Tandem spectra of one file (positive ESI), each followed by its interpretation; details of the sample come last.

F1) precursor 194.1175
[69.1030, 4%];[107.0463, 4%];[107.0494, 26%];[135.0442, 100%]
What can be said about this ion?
Composition C11H16NO2+; not identified further. Retention time: 3.7 min.
Peak assignments: 107.0494 = C7H7O+ (loss of C4H9NO); 135.0442 = C8H7O2+ (loss of C3H9N)

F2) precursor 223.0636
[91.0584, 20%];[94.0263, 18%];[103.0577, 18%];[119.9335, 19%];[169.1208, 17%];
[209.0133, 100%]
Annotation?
Not annotated. Retention time: 3.3 min.

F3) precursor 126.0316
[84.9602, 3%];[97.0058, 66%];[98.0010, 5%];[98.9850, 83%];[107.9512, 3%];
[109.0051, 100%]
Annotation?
Composition C2H9NO3P+; not identified further. Likely class: Organic phosphonic acids and derivatives. Retention time: 0.8 min.
Peak assignments: 97.0058 = CH6O3P+ (loss of CH3N); 109.0051 = C2H6O3P+ (loss of NH3)

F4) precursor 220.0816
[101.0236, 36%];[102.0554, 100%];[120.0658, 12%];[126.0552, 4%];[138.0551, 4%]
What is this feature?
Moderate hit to O-succinyl-homoserine, NC(CCOC(=O)CCC(=O)O)C(=O)O; C8H13NO6 as [M+H]+. The formula is firmer than the structure. Retention time: 1.5 min.
Peak assignments: 101.0236 = C4H5O3+ (loss of C4H9NO3); 102.0554 = C4H8NO2+ (loss of C4H6O4); 120.0658 = C4H10NO3+ (loss of C4H4O3)

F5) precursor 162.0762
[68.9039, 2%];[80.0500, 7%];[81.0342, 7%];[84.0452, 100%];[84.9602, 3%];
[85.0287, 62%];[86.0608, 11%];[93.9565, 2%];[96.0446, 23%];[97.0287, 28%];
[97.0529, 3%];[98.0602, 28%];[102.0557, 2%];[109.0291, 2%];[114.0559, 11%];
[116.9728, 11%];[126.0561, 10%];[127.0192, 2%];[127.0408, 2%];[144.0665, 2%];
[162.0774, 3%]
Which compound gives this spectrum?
Composition C6H12NO4+; not identified further. Likely class: Organooxygen compounds. Retention time: 0.7 min.
Structure candidates for C6H13NO5 [M+H-H2O]+, most likely first: 3-amino-3-deoxy-glucopyranose, NC1C(O)C(O)OC(CO)C1O 0.15; Glucosamine, NC1C(O)OC(CO)C(O)C1O 0.11; 4-deoxy-4-amino-beta-glucose, NC1C(CO)OC(O)C(O)C1O 0.06; 2-amino-3,4,5,6-tetrahydroxyhexanal, NC(C=O)C(O)C(O)C(O)CO 0.05; 1-amino-3,4,5,6-tetrahydroxyhexan-2-one, NCC(=O)C(O)C(O)C(O)CO 0.04; other 0.59
Peak assignments: 80.0500 = C5H6N+ (loss of CH6O4); 81.0342 = C5H5O+ (loss of CH7NO3); 84.0452 = C4H6NO+ (loss of C2H6O3); 85.0287 = C4H5O2+ (loss of C2H7NO2); 86.0608 = C4H8NO+ (loss of C2H4O3); 96.0446 = C5H6NO+ (loss of CH6O3); 97.0287 = C5H5O2+ (loss of CH7NO2); 98.0602 = C5H8NO+ (loss of CH2O2 + H2O); 114.0559 = C5H8NO2+ (loss of CH4O2); 126.0561 = C6H8NO2+ (loss of 2 H2O); 162.0774 = C6H12NO4+ precursor

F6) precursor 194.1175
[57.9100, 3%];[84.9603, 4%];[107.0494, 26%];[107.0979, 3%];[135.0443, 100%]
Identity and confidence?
Composition C11H16NO2+; not identified further. Retention time: 3.7 min.
Peak assignments: 107.0494 = C7H7O+ (loss of C4H9NO); 135.0443 = C8H7O2+ (loss of C3H9N)

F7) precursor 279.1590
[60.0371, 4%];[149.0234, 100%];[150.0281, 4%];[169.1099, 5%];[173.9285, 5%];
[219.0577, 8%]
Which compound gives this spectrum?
Ion C16H23O4+, likely [M+H]+ of C16H22O4; structure open. Likely class: Benzene and substituted derivatives. Retention time: 2.0 min.
Structure candidates for C16H22O4 [M+H]+, most likely first: Dibutyl phthalate, CCCCOC(=O)c1ccccc1C(=O)OCCCC 0.30; Diisobutyl phthalate, CC(C)COC(=O)c1ccccc1C(=O)OCC(C)C 0.07; Octyl hydrogen phthalate, CCCCCCCCOC(=O)c1ccccc1C(=O)O 0.05; other 0.58
Peak assignments: 149.0234 = C8H5O3+ (loss of C8H18O)

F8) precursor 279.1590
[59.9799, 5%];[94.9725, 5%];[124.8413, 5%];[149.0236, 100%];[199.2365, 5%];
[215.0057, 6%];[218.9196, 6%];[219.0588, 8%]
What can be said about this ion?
Ion C16H23O4+, likely [M+H]+ of C16H22O4; structure open. Retention time: 2.3 min.
Structure candidates for C16H22O4 [M+H]+, most likely first: Diisobutyl phthalate, CC(C)COC(=O)c1ccccc1C(=O)OCC(C)C 0.30; Octyl hydrogen phthalate, CCCCCCCCOC(=O)c1ccccc1C(=O)O 0.06; Dibutyl phthalate, CCCCOC(=O)c1ccccc1C(=O)OCCCC 0.06; other 0.58
Peak assignments: 149.0236 = C8H5O3+ (loss of C8H18O)

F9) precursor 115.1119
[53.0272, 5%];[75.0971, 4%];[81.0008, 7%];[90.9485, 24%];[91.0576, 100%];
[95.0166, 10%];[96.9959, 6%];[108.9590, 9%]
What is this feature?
Not annotated. Retention time: 2.2 min.

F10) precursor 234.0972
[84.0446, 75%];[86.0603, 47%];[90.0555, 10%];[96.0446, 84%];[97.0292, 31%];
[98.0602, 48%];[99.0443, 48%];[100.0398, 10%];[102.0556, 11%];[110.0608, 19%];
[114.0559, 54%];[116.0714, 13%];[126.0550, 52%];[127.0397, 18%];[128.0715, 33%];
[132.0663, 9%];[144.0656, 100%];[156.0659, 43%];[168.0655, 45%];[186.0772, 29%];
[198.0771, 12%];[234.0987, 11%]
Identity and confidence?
Level 3: related to the [M+H-H2O]+ ion of N-Acetyl-D-Mannosamine, CC(O)=NC(C=O)C(O)C(O)C(O)CO, with +CH2O (+30.0106 Da). That gives C9H16NO6+. The link is tentative. Retention time: 0.9 min.
Peak assignments: 84.0446 = C4H6NO+ (loss of C5H10O5); 86.0603 = C4H8NO+ (loss of C5H8O5); 90.0555 = C3H8NO2+ (loss of C6H8O4); 96.0446 = C5H6NO+ (loss of C4H10O5); 97.0292 = C5H5O2+ (loss of C4H11NO4); 98.0602 = C5H8NO+ (loss of C4H8O5); 99.0443 = C5H7O2+ (loss of C4H9NO4); 100.0398 = C4H6NO2+ (loss of C5H10O4); 102.0556 = C4H8NO2+ (loss of C5H8O4); 110.0608 = C6H8NO+ (loss of C3H8O5); 114.0559 = C5H8NO2+ (loss of C4H8O4); 116.0714 = C5H10NO2+ (loss of C4H6O4); 126.0550 = C6H8NO2+ (loss of C3H8O4); 127.0397 = C6H7O3+ (loss of C3H9NO3); 128.0715 = C6H10NO2+ (loss of C3H6O4); 144.0656 = C6H10NO3+ (loss of C3H6O3); 156.0659 = C7H10NO3+ (loss of C2H6O3); 168.0655 = C8H10NO3+ (loss of CH6O3); 186.0772 = C8H12NO4+ (loss of CH4O2); 198.0771 = C9H12NO4+ (loss of 2 H2O); 234.0987 = C9H16NO6+ precursor

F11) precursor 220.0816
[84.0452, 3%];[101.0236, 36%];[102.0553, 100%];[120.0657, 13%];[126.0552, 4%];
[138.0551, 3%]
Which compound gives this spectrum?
Level 2: O-succinyl-homoserine | C8H13NO6 | [M+H]+ | C(CC(N)C(=O)O)OC(=O)CCC(=O)O. Compound class: Carboxylic acids and derivatives. Retention time: 1.3 min.
Peak assignments: 84.0452 = C4H6NO+ (loss of C4H8O5); 101.0236 = C4H5O3+ (piece *C(=O)CCC(=O)O); 102.0553 = C4H8NO2+ (piece *CCC(N)C(=O)O); 120.0657 = C4H10NO3+ (piece *OCCC(N)C(=O)O); 126.0552 = C6H8NO2+ (loss of C2H6O4); 138.0551 = C7H8NO2+ (loss of CH6O4)

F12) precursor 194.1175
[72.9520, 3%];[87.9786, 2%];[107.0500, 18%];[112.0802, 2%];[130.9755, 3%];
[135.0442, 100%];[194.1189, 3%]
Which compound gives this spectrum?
Composition C11H16NO2+; not identified further. Retention time: 4.0 min.
Peak assignments: 107.0500 = C7H7O+ (loss of C4H9NO); 135.0442 = C8H7O2+ (loss of C3H9N); 194.1189 = C11H16NO2+ precursor

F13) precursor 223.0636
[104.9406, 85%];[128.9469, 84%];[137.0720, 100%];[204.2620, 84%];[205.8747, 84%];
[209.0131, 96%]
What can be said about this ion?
Not annotated. Retention time: 2.5 min.

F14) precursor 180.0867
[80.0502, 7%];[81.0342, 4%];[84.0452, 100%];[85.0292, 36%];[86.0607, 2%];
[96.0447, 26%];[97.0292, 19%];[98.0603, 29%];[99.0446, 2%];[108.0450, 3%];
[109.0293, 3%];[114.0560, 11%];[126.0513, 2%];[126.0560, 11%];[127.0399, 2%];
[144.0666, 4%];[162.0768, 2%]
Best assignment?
Ion C6H14NO5+, likely [M+H]+ of C6H13NO5; structure open. Likely class: Organooxygen compounds. Retention time: 0.7 min.
Structure candidates for C6H13NO5 [M+H]+, most likely first: 2-amino-3,4,5,6-tetrahydroxyhexanal, NC(C=O)C(O)C(O)C(O)CO 0.17; Glucosamine, NC1C(O)OC(CO)C(O)C1O 0.11; other 0.72
Peak assignments: 80.0502 = C5H6N+ (loss of CH8O5); 84.0452 = C4H6NO+ (loss of C2H8O4); 85.0292 = C4H5O2+ (loss of C2H9NO3); 96.0447 = C5H6NO+ (loss of CH8O4); 97.0292 = C5H5O2+ (loss of CH9NO3); 98.0603 = C5H8NO+ (loss of CH6O4); 114.0560 = C5H8NO2+ (loss of CH6O3); 126.0560 = C6H8NO2+ (loss of 3 H2O)

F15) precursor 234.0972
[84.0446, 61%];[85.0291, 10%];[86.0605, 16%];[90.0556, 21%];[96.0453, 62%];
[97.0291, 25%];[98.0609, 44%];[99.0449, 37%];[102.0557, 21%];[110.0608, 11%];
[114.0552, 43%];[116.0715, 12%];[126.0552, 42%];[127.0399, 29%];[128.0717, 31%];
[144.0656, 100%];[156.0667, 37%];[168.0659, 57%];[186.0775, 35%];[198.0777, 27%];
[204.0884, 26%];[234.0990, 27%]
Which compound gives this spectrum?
Composition C9H16NO6+; not identified further. Retention time: 1.2 min.
Peak assignments: 84.0446 = C4H6NO+ (loss of C5H10O5); 85.0291 = C4H5O2+ (loss of C5H11NO4); 86.0605 = C4H8NO+ (loss of C5H8O5); 90.0556 = C3H8NO2+ (loss of C6H8O4); 96.0453 = C5H6NO+ (loss of C4H10O5); 97.0291 = C5H5O2+ (loss of C4H11NO4); 98.0609 = C5H8NO+ (loss of C4H8O5); 99.0449 = C5H7O2+ (loss of C4H9NO4); 102.0557 = C4H8NO2+ (loss of C5H8O4); 110.0608 = C6H8NO+ (loss of C3H8O5); 114.0552 = C5H8NO2+ (loss of C4H8O4); 116.0715 = C5H10NO2+ (loss of C4H6O4); 126.0552 = C6H8NO2+ (loss of C3H8O4); 127.0399 = C6H7O3+ (loss of C3H9NO3); 128.0717 = C6H10NO2+ (loss of C3H6O4); 144.0656 = C6H10NO3+ (loss of C3H6O3); 156.0667 = C7H10NO3+ (loss of C2H6O3); 168.0659 = C8H10NO3+ (loss of CH6O3); 186.0775 = C8H12NO4+ (loss of CH4O2); 234.0990 = C9H16NO6+ precursor

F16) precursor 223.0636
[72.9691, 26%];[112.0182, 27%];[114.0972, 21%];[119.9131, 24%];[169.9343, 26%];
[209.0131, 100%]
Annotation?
No confident match or formula. Retention time: 3.1 min.

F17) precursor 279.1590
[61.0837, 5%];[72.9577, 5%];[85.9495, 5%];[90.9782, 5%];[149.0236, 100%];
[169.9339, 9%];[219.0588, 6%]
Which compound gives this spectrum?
Ion C16H23O4+, likely [M+H]+ of C16H22O4; structure open. Likely class: Benzene and substituted derivatives. Retention time: 1.5 min.
Structure candidates for C16H22O4 [M+H]+, most likely first: Diisobutyl phthalate, CC(C)COC(=O)c1ccccc1C(=O)OCC(C)C 0.30; Dibutyl phthalate, CCCCOC(=O)c1ccccc1C(=O)OCCCC 0.07; Octyl hydrogen phthalate, CCCCCCCCOC(=O)c1ccccc1C(=O)O 0.06; 2-Methyl butyl propyl phthalate, CCCOC(=O)c1ccccc1C(=O)OCC(C)CC 0.03; other 0.54
Peak assignments: 149.0236 = C8H5O3+ (loss of C8H18O)

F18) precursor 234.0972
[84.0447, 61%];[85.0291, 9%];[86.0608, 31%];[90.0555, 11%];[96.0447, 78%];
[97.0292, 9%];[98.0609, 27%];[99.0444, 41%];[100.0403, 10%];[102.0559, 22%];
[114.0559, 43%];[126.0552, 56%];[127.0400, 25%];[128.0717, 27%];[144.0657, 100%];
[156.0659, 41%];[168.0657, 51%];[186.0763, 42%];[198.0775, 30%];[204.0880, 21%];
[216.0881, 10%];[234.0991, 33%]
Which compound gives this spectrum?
Level 3: related to the [M+H-H2O]+ ion of N-Acetyl-D-Mannosamine, CC(O)=NC(C=O)C(O)C(O)C(O)CO, with +CH2O (+30.0106 Da). Ion formula C9H16NO6+. The formula is firmer than the structure. Retention time: 1.5 min.
Peak assignments: 84.0447 = C4H6NO+ (loss of C5H10O5); 85.0291 = C4H5O2+ (loss of C5H11NO4); 86.0608 = C4H8NO+ (loss of C5H8O5); 90.0555 = C3H8NO2+ (loss of C6H8O4); 96.0447 = C5H6NO+ (loss of C4H10O5); 97.0292 = C5H5O2+ (loss of C4H11NO4); 98.0609 = C5H8NO+ (loss of C4H8O5); 99.0444 = C5H7O2+ (loss of C4H9NO4); 100.0403 = C4H6NO2+ (loss of C5H10O4); 102.0559 = C4H8NO2+ (loss of C5H8O4); 114.0559 = C5H8NO2+ (loss of C4H8O4); 126.0552 = C6H8NO2+ (loss of C3H8O4); 127.0400 = C6H7O3+ (loss of C3H9NO3); 128.0717 = C6H10NO2+ (loss of C3H6O4); 144.0657 = C6H10NO3+ (loss of C3H6O3); 156.0659 = C7H10NO3+ (loss of C2H6O3); 168.0657 = C8H10NO3+ (loss of CH6O3); 186.0763 = C8H12NO4+ (loss of CH4O2); 198.0775 = C9H12NO4+ (loss of 2 H2O); 204.0880 = C8H14NO5+ (loss of CH2O); 216.0881 = C9H14NO5+ (loss of H2O); 234.0991 = C9H16NO6+ precursor

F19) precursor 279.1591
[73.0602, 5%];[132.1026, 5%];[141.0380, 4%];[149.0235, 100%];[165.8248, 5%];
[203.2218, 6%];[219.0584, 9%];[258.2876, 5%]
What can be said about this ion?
Ion C16H23O4+, likely [M+H]+ of C16H22O4; structure open. Likely class: Benzene and substituted derivatives. Retention time: 1.9 min.
Structure candidates for C16H22O4 [M+H]+, most likely first: Diisobutyl phthalate, CC(C)COC(=O)c1ccccc1C(=O)OCC(C)C 0.30; Dibutyl phthalate, CCCCOC(=O)c1ccccc1C(=O)OCCCC 0.07; Octyl hydrogen phthalate, CCCCCCCCOC(=O)c1ccccc1C(=O)O 0.06; MEHP, CCCCC(CC)COC(=O)c1ccccc1C(=O)O 0.05; other 0.52
Peak assignments: 149.0235 = C8H5O3+ (loss of C8H18O)

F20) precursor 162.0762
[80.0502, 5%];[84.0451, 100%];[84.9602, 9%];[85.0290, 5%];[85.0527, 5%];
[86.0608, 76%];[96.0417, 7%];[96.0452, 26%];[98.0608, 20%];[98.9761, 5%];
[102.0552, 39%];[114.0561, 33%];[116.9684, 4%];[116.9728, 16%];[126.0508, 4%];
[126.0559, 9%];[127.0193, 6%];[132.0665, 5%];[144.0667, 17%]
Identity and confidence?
Composition C6H12NO4+; not identified further. Retention time: 0.9 min.
Structure candidates for C6H13NO5 [M+H-H2O]+, most likely first: Glucosamine, NC1C(O)OC(CO)C(O)C1O 0.08; 3-amino-3-deoxy-glucopyranose, NC1C(O)C(O)OC(CO)C1O 0.05; Kanosamine, NC(C(O)C=O)C(O)C(O)CO 0.04; 2-amino-3,4,5,6-tetrahydroxyhexanal, NC(C=O)C(O)C(O)C(O)CO 0.03; other 0.80
Peak assignments: 80.0502 = C5H6N+ (loss of CH6O4); 84.0451 = C4H6NO+ (loss of C2H6O3); 85.0290 = C4H5O2+ (loss of C2H7NO2); 86.0608 = C4H8NO+ (loss of C2H4O3); 96.0452 = C5H6NO+ (loss of CH6O3); 98.0608 = C5H8NO+ (loss of CH2O2 + H2O); 102.0552 = C4H8NO2+ (loss of C2H4O2); 114.0561 = C5H8NO2+ (loss of CH4O2); 126.0559 = C6H8NO2+ (loss of 2 H2O); 132.0665 = C5H10NO3+ (loss of CH2O); 144.0667 = C6H10NO3+ (loss of H2O)

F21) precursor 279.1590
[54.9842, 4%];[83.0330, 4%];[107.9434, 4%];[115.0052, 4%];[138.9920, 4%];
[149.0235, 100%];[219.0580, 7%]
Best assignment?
Ion C16H23O4+, likely [M+H]+ of C16H22O4; structure open. Likely class: Benzene and substituted derivatives. Retention time: 1.6 min.
Structure candidates for C16H22O4 [M+H]+, most likely first: Diisobutyl phthalate, CC(C)COC(=O)c1ccccc1C(=O)OCC(C)C 0.30; Dibutyl phthalate, CCCCOC(=O)c1ccccc1C(=O)OCCCC 0.07; Octyl hydrogen phthalate, CCCCCCCCOC(=O)c1ccccc1C(=O)O 0.06; MEHP, CCCCC(CC)COC(=O)c1ccccc1C(=O)O 0.04; other 0.53
Peak assignments: 149.0235 = C8H5O3+ (loss of C8H18O)

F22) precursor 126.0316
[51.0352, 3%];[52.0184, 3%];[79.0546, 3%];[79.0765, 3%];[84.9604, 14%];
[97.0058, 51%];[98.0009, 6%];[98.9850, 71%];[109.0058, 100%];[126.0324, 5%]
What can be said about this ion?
Composition C2H9NO3P+; not identified further. Likely class: Organic phosphonic acids and derivatives. Retention time: 0.9 min.
Peak assignments: 97.0058 = CH6O3P+ (loss of CH3N); 109.0058 = C2H6O3P+ (loss of NH3); 126.0324 = C2H9NO3P+ precursor

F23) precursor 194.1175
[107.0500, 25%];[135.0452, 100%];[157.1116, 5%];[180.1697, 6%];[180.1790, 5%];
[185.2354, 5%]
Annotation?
Composition C11H16NO2+; not identified further. Retention time: 3.5 min.
Peak assignments: 107.0500 = C7H7O+ (loss of C4H9NO); 135.0452 = C8H7O2+ (loss of C3H9N)

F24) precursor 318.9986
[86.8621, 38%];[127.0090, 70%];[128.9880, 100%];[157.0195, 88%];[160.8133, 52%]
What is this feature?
Not annotated. Retention time: 1.4 min.

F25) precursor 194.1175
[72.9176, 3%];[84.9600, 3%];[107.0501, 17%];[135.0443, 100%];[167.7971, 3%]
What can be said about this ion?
Composition C11H16NO2+; not identified further. Retention time: 4.1 min.
Peak assignments: 107.0501 = C7H7O+ (loss of C4H9NO); 135.0443 = C8H7O2+ (loss of C3H9N)

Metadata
MS platform: Thermo Fusion
This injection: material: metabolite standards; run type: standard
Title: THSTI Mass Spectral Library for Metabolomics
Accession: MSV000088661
